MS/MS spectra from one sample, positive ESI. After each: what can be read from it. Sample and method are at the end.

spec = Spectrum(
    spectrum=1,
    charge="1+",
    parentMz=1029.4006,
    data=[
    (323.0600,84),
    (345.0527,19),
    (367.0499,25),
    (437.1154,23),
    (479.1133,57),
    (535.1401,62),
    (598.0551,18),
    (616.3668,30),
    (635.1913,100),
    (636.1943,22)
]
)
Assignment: Unassigned. tR 5.5 min.

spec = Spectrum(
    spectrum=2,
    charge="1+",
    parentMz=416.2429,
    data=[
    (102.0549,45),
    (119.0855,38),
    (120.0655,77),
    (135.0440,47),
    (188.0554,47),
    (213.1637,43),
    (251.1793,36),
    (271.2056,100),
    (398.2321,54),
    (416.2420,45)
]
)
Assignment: Composition C24H34NO5+; not identified further. tR 5.6 min.

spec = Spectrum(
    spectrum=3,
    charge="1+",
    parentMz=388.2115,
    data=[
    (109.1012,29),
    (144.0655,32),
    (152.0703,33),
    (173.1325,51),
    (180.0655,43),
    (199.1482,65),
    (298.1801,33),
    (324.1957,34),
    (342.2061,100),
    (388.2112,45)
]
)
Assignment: Ion C22H30NO5+, likely [M+H]+ of C22H29NO5; structure open. tR 5.5 min.

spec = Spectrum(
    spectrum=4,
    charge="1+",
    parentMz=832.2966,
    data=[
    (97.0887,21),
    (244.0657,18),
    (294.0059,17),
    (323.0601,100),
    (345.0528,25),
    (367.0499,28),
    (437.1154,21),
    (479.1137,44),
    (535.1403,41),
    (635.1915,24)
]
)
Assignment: No confident match or formula. tR 5.5 min.

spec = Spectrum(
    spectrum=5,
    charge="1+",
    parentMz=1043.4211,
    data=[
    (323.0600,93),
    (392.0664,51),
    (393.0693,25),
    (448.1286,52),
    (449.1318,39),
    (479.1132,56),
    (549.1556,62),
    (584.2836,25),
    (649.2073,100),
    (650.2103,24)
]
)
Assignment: No annotation. tR 5.5 min.

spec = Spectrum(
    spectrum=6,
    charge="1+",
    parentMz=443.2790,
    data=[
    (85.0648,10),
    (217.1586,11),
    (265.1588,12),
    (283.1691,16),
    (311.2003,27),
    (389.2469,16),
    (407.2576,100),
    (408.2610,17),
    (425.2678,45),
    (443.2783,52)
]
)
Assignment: Composition C27H39O5+; not identified further. tR 5.5 min.

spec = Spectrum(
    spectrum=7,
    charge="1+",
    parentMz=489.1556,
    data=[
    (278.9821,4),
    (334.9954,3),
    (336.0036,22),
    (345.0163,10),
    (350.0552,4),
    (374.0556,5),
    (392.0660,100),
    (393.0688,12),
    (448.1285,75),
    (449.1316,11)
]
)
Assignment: Unassigned. tR 5.5 min.

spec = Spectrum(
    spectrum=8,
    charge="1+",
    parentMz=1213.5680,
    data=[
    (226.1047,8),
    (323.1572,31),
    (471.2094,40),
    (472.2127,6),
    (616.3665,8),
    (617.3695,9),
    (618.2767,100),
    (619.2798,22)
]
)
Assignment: No annotation. tR 5.5 min.

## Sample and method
Organism or sample type: Alternaria
MS platform: Q Exactive
Study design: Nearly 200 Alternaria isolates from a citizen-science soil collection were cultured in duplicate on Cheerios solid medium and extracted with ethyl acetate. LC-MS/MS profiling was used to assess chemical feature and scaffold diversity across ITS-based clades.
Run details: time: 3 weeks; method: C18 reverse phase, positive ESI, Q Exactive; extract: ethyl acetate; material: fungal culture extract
Study: Chemical and Genetic Fungal Diversity
Repository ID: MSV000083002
